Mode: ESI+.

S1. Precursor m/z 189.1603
67.0552, 3 C5H7+ (C4H14N2O2 lost)
84.0817, 100 C5H10N+ (C4H11NO2 lost)
85.0840, 6
112.1137, 3
112.8984, 4
112.9984, 4
130.0860, 11 C6H12NO2+ (C3H9N lost)
144.1382, 15 C8H18NO+ (CH3NO lost)
145.1439, 4
166.0027, 3
171.1496, 3
189.1601, 4 precursor
Annotation: Tentative: Nepsilon,nepsilon,nepsilon-trimethyllysine (C9H20N2O2, [M+H]+), C[N+](C)(C)CCCCC(N)C(=O)[O-], or a close isomer. Retention 0.2 min.

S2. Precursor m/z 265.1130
81.0445, 9 C4H5N2+ (C8H12N2OS lost)
84.0817, 7
109.0657, 3
110.0698, 6
113.0305, 4
115.0495, 3
118.0868, 5
122.0717, 100 C6H8N3+ (C6H9NOS lost)
123.0768, 5
129.1010, 4
130.0862, 6
132.0769, 3
133.0605, 3
136.0624, 24
137.0458, 7
144.0480, 43 C6H10NOS+ (C6H7N3 lost)
Annotation: [M]+ of C12H17N4OS. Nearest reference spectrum Thiamine, Cc1ncc(C[n+]2csc(CCO)c2C)c(N)n1; the fit is partial, so an isomer is as likely. Retention 0.3 min.

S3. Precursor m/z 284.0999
110.0360, 3
135.0300, 19
136.0737, 4
150.0777, 5
152.0569, 100 C5H6N5O+ (C5H8O4 lost)
153.0410, 10 C5H5N4O2+ (C5H9NO3 lost)
175.1191, 4
Annotation: Ion C10H14N5O5+, likely [M+H]+ of C10H13N5O5; structure open. (p = 0.97). Retention 0.5 min.
Ranked candidates for C10H13N5O5 [M+H]+: Guanosine, Nc1nc2c(ncn2C2OC(CO)C(O)C2O)c(=O)[nH]1 (42%); something else (58%)

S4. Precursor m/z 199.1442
81.0460, 4
84.0811, 6 C5H10N+ (C5H9NO2 lost)
94.0656, 5 C6H8N+ (C4H11NO2 lost)
95.0628, 8
97.0658, 5 C6H9O+ (C4H10N2O lost)
107.0600, 4 C6H7N2+ (C4H12O2 lost)
109.0764, 12 C6H9N2+ (C4H10O2 lost)
110.0704, 5
120.0827, 7 C8H10N+ (C2H9NO2 lost)
121.0766, 11 C7H9N2+ (C3H10O2 lost)
122.0847, 22
123.0918, 83 C7H11N2+ (C3H8O2 lost)
124.0725, 4
124.0973, 8
125.0687, 8
125.1090, 5 C7H13N2+ (C3H6O2 lost)
126.0375, 9
135.0495, 4
137.1072, 51 C8H13N2+ (C2H6O2 lost)
138.1151, 21
139.1261, 4
140.1116, 4
142.0853, 4 C7H12NO2+ (C3H7N lost)
151.0917, 5
151.1224, 25 C9H15N2+ (CH4O2 lost)
152.0529, 4
152.0949, 29
152.1320, 100
153.1388, 30 C9H17N2+ (CH2O2 lost)
154.1436, 6
166.0662, 9
167.0777, 9
180.0848, 4
181.1343, 91 C10H17N2O+ (H2O lost)
182.1363, 7
199.1447, 12 precursor
Annotation: Composition C10H19N2O2+; not identified further. Class: Azoles. (p = 0.96). Retention 0.5 min.

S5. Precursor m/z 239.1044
70.0668, 5
84.0811, 15 C5H10N+ (C6H5NO4 lost)
86.0987, 4
91.0552, 18 C7H7+ (C4H8N2O4 lost)
94.0658, 5
95.0494, 7 C6H7O+ (C5H8N2O3 lost)
105.0695, 4
109.0669, 4
110.0727, 4
116.0703, 6
119.0488, 21 C8H7O+ (C3H8N2O3 lost)
119.0874, 4
120.0850, 4
123.0439, 36 C7H7O2+ (C4H8N2O2 lost)
123.0802, 22
129.1048, 4
134.0637, 4
135.0902, 4
136.0769, 100 C8H10NO+ (C3H5NO3 lost)
137.0790, 11
137.1073, 9
138.0557, 4
140.0700, 6
147.0449, 14 C9H7O2+ (C2H8N2O2 lost)
158.0936, 5
160.0793, 4
163.1161, 4
165.0564, 26 C9H9O3+ (C2H6N2O lost)
174.0566, 5
175.1193, 4
179.0569, 21
182.0804, 4 C9H12NO3+ (C2H3NO lost)
196.0941, 11
197.1001, 5
202.0846, 4
224.0913, 6
Annotation: C11H14N2O4, [M+H]+: Gly-Tyr or an isomer (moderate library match). NCC(O)=NC(Cc1ccc(O)cc1)C(=O)O. Retention 0.5 min.

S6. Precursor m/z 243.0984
84.0444, 6 C4H6NO+ (C6H9NO4 lost)
84.0811, 5
86.0970, 9
99.0467, 4
105.0702, 3
109.0424, 6
110.0250, 24 C5H4NO2+ (C5H11NO3 lost)
110.0698, 4
113.1084, 3
117.0517, 3
120.0802, 10
121.1012, 7
123.0830, 4
127.0508, 100 C5H7N2O2+ (C5H8O3 lost)
128.0537, 5
129.1041, 3
137.1063, 4
141.1009, 5
166.0852, 5
181.0971, 3
Annotation: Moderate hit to Thymidine, Cc1cn(C2CC(O)C(CO)O2)c(=O)[nH]c1=O; C10H14N2O5 as [M+H]+. The formula is firmer than the structure. Could also be 5-Methyl-3-deoxyuridine (Cc1cn(C2OC(CO)CC2O)c(=O)nc1O). Retention 0.7 min.

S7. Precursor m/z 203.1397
70.0655, 9 C4H8N+ (C5H11NO3 lost)
71.9529, 7
72.0817, 8 C4H10N+ (C5H9NO3 lost)
79.0537, 6 C6H7+ (C3H12N2O3 lost)
84.0827, 10 C5H10N+ (C4H9NO3 lost)
86.0976, 100 C5H12N+ (C4H7NO3 lost)
91.0550, 6 C7H7+ (C2H12N2O3 lost)
103.0543, 6 C8H7+ (CH12N2O3 lost)
107.0533, 6
108.0436, 6 C6H6NO+ (C3H13NO2 lost)
109.0659, 15 C7H9O+ (C2H10N2O2 lost)
123.0669, 8
130.0651, 10
132.1028, 46 C6H14NO2+ (C3H5NO lost)
132.9721, 5
146.0572, 8
Annotation: Composition C9H19N2O3+; not identified further. (p = 1.00). Retention 0.8 min.
Ranked candidates for C9H18N2O3 [M+H]+: Ala-Ile, CCC(C)C(NC(=O)C(C)N)C(=O)O (12%); Ala-Leu, CC(C)CC(NC(=O)C(C)N)C(=O)O (6%); something else (82%)

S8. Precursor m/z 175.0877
103.0545, 16 C8H7+ (C2H4N2O lost)
118.0656, 7 C8H8N+ (C2H3NO lost)
130.0661, 100 C9H8N+ (CH3NO lost)
131.0684, 9
132.0041, 5
156.0683, 7
157.0753, 22 C10H9N2+ (H2O lost)
158.0581, 7
Annotation: Ion C10H11N2O+, likely [M+H]+ of C10H10N2O; structure open. (p = 0.99). Retention 1.2 min.
Ranked candidates for C10H10N2O [M+H]+: 2-amino-1-(1H-indol-3-yl)ethanone, NCC(=O)c1c[nH]c2ccccc12 (17%); something else (83%)

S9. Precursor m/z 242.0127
84.0816, 7
86.0983, 11
116.0487, 7 C8H6N+ (CH2O5S lost)
120.0827, 6
123.0788, 3
130.0935, 4
133.0524, 3
144.0450, 27 C9H6NO+ (H2O4S lost)
161.0475, 47
162.0557, 100 C9H8NO2+ (SO3 lost)
163.0573, 4
164.0175, 4
195.1161, 3
Annotation: Ion C9H8NO5S+, likely [M+H]+ of C9H7NO5S; structure open. (p = 0.95). Retention 2.5 min.
Ranked candidates for C9H7NO5S [M+H]+: (2-oxo-1H-quinolin-8-yl) hydrogen sulfate, O=c1ccc2cccc(OS(=O)(=O)O)c2[nH]1 (24%); (8-hydroxyquinolin-5-yl) hydrogen sulfate, O=S(=O)(O)Oc1ccc(O)c2ncccc12 (10%); 2,8-Quinolinediol 2-sulfate, O=S(=O)(O)Oc1ccc2cccc(O)c2n1 (3%); something else (63%)

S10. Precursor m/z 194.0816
84.0792, 4
91.0551, 56 C7H7+ (C3H5NO3 lost)
107.0497, 10 C7H7O+ (C3H5NO2 lost)
117.0582, 6
118.0653, 25 C8H8N+ (C2H4O3 lost)
119.0669, 5
128.0518, 5
133.0520, 5
135.0452, 12 C8H7O2+ (C2H5NO lost)
146.0604, 100 C9H8NO+ (CH4O2 lost)
147.0635, 16
164.0829, 8
166.0983, 5
Annotation: Composition C10H12NO3+; not identified further. (p = 0.99). Retention 2.6 min.

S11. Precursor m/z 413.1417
86.0974, 3
110.0708, 4
120.0669, 6 C4H10NO3+
129.1032, 3
136.0626, 100 C5H6N5+
137.0629, 9
162.0412, 76
163.0448, 9
175.1194, 3
207.1124, 5
229.1544, 4
281.0998, 23 C10H13N6O4+ (C5H8O4 lost)
282.1005, 4
Annotation: [M+H]+ of C15H20N6O8. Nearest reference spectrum N6-Threonylcarbamoyladenosine, CC(O)C(NC(=O)Nc1ncnc2c1ncn2C1OC(CO)C(O)C1O)C(=O)O; the fit is partial, so an isomer is as likely. Retention 2.7 min.

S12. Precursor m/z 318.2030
72.0817, 16 C4H10N+
84.0819, 4 C5H10N+
86.0970, 7 C5H12N+
87.0557, 4
114.0923, 15
159.1131, 100 C7H15N2O2+ (C7H13NO3 lost)
160.1163, 6
187.1084, 4
Annotation: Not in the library, but it fragments like ValylIsoleucine (CCC(C)C(NC(=O)C(N)C(C)C)C(=O)O) offset by +87.0320 = +C3H5NO2. Ion C14H28N3O5+, neutral C14H27N3O5. The formula is firmer than the structure. Retention 2.7 min.

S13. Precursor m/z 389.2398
86.0973, 44 C5H12N+
87.0560, 4 C3H7N2O+
110.0723, 3
120.0816, 6 C8H10N+
128.1078, 5 C7H14NO+
129.1037, 6 C6H13N2O+
173.1289, 100 C8H17N2O2+
174.1317, 13
189.1238, 15 C8H17N2O3+
199.1823, 4 C11H23N2O+ (C6H10N2O5 lost)
201.1241, 14 C9H17N2O3+ (C8H16N2O3 lost)
Annotation: Ion C17H33N4O6+, likely [M+H]+ of C17H32N4O6; structure open. (p = 0.95). Retention 3.1 min.
Ranked candidates for C17H32N4O6 [M+H]+: CC(C)CC(NC(=O)C(N)CO)C(=O)NC(CC(C)C)C(=O)NCC(=O)O (in silico) (12%); CCC(C)C(NC(=O)C(N)CO)C(=O)NC(CC(C)C)C(=O)NCC(=O)O (in silico) (3%); something else (85%)

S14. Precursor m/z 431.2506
70.0661, 7 C4H8N+
72.0816, 21 C4H10N+
84.0453, 10 C4H6NO+
84.0815, 9 C5H10N+
86.0972, 46 C5H12N+
102.0556, 21 C4H8NO2+
110.0706, 7 C5H8N3+
120.0811, 7 C8H10N+
129.1020, 11 C6H13N2O+
130.0859, 7 C6H12NO2+
132.1027, 49 C6H14NO2+
136.0756, 10 C8H10NO+
141.0683, 6 C11H9+
143.1186, 100 C7H15N2O+
144.1217, 10
147.1129, 8 C6H15N2O2+
171.1136, 43 C8H15N2O2+
172.1156, 6
173.1287, 16 C8H17N2O2+
175.1188, 6 C6H15N4O2+
185.1650, 15 C10H21N2O+
186.0861, 7 C7H12N3O3+
197.1292, 70 C10H17N2O2+
198.1333, 11
199.1083, 14 C9H15N2O3+
201.1230, 21 C9H17N2O3+
204.1340, 12 C8H18N3O3+
215.1394, 9 C10H19N2O3+
225.1251, 9
227.1043, 15
229.1191, 13 C10H17N2O4+
229.1557, 16 C11H21N2O3+
243.1346, 74 C11H19N2O4+ (C8H16N2O3 lost)
244.1374, 10
301.1545, 6 C17H21N2O3+ (C2H14N2O4 lost)
318.1759, 11
Annotation: Ion C19H35N4O7+, likely [M+H]+ of C19H34N4O7; structure open. (p = 0.92). Retention 3.1 min.

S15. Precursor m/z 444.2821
84.0452, 9 C4H6NO+
84.0808, 12 C5H10N+
86.0970, 57 C5H12N+
87.1011, 9
89.0720, 29 C3H9N2O+
102.0556, 11 C4H8NO2+
110.0717, 25 C5H8N3+
120.0812, 29 C8H10N+
129.1026, 19 C6H13N2O+
130.0865, 9 C6H12NO2+
132.1023, 22 C6H14NO2+
136.0758, 64 C8H10NO+
141.0662, 9 C6H9N2O2+
141.1006, 9
146.0601, 14 C9H8NO+
155.0824, 22 C7H11N2O2+
157.0603, 14 C6H9N2O3+
159.0908, 12 C10H11N2+
166.0493, 33 C8H8NO3+
166.0871, 9 C9H12NO2+
172.1093, 11
173.1283, 11 C8H17N2O2+
183.0772, 52 C8H11N2O3+
183.1137, 11 C9H15N2O2+
184.0779, 12
187.1055, 10
196.1459, 10
197.1298, 19 C10H17N2O2+
200.1030, 100 C8H14N3O3+
201.1085, 12
213.0451, 14
215.1055, 10 C14H15O2+
215.1373, 20
233.0910, 13 C12H13N2O3+
243.1351, 23
245.1859, 11 C12H25N2O3+ (C8H13N3O3 lost)
Annotation: Ion C20H38N5O6+, likely [M+H]+ of C20H37N5O6; structure open. (p = 0.94). Retention 3.2 min.

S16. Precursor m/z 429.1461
70.0650, 3
84.0813, 3
86.0968, 12 C5H12N+
99.0562, 7 C4H7N2O+
110.0703, 6
114.0383, 4 C5H8NS+
120.0823, 6
124.0759, 4 C7H10NO+
129.1020, 5 C6H13N2O+
132.0484, 14 C5H10NOS+
136.0771, 5 C8H10NO+
142.0870, 31 C7H12NO2+
159.0588, 42
166.0867, 3
173.1283, 5 C8H17N2O2+
175.0541, 13
183.0426, 7
184.0971, 21 C9H14NO3+
185.0989, 4
185.1669, 5 C10H21N2O+
201.1228, 4
202.0894, 7 C9H16NO2S+
229.1020, 5
229.1549, 12 C11H21N2O3+ (C4H9O5PS lost)
243.1172, 10
261.1276, 53
262.1297, 7
263.1375, 3
313.1563, 3
331.1685, 100 C15H27N2O4S+ (H3PO4 lost)
332.1709, 20
333.1672, 7
Annotation: Ion C15H30N2O8PS+, likely [M+H]+ of C15H29N2O8PS; structure open. Class: Carboxylic acids and derivatives. (p = 0.96). Retention 3.4 min.
Ranked candidates for C15H29N2O8PS [M+H]+: butanoyl-4'-phosphopantetheine, CCCC(=O)SCCNC(=O)CCNC(=O)C(O)C(C)(C)COP(=O)(O)O (47%); something else (53%)

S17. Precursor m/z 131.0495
77.0391, 51 C6H5+ (C3H2O lost)
95.0497, 22
102.0465, 14
103.0549, 100 C8H7+ (CO lost)
104.0568, 11
105.0454, 29
106.0465, 5
Annotation: Composition C9H7O+; not identified further. (p = 1.00). Retention 3.5 min.

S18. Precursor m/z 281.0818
91.0552, 8 C7H7+ (C10H6O4 lost)
113.0605, 16
115.0556, 12 C9H7+ (C8H6O4 lost)
144.0575, 40
145.0597, 10
165.0705, 20 C13H9+ (C4H4O4 lost)
166.0783, 14
167.0834, 8
179.0849, 18 C14H11+ (C3H2O4 lost)
181.0636, 22 C13H9O+ (C4H4O3 lost)
189.0702, 20 C15H9+ (C2H4O4 lost)
190.0780, 46
191.0866, 95 C15H11+ (C2H2O4 lost)
192.0892, 16
194.0733, 33
201.0719, 20 C16H9+ (CH4O4 lost)
202.0741, 17
207.0810, 34 C15H11O+ (C2H2O3 lost)
208.0874, 9
209.0922, 17
217.0658, 14 C16H9O+ (CH2O2 + H2O lost)
218.0739, 54
219.0817, 100 C16H11O+ (CH2O3 lost)
220.0848, 20
221.0613, 16 C15H9O2+ (C2H4O2 lost)
223.0722, 8
229.0770, 39
230.0786, 7
234.0663, 11
235.0758, 64 C16H11O2+ (CH2O2 lost)
236.0840, 12
237.0917, 21 C16H13O2+ (CO2 lost)
238.0937, 8
247.0869, 15
263.0703, 71 C17H11O3+ (H2O lost)
264.0726, 8
Annotation: Composition C17H13O4+; not identified further. Class: Naphthalenes. (p = 1.00). Retention 3.6 min.

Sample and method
Organism: Mus musculus
Acquired on: maXis
Preparation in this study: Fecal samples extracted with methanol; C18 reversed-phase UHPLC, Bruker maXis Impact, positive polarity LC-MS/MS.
Extract: methanol
Method: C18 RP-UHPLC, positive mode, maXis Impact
Material: feces
Data set: SEED Mouse Fecal
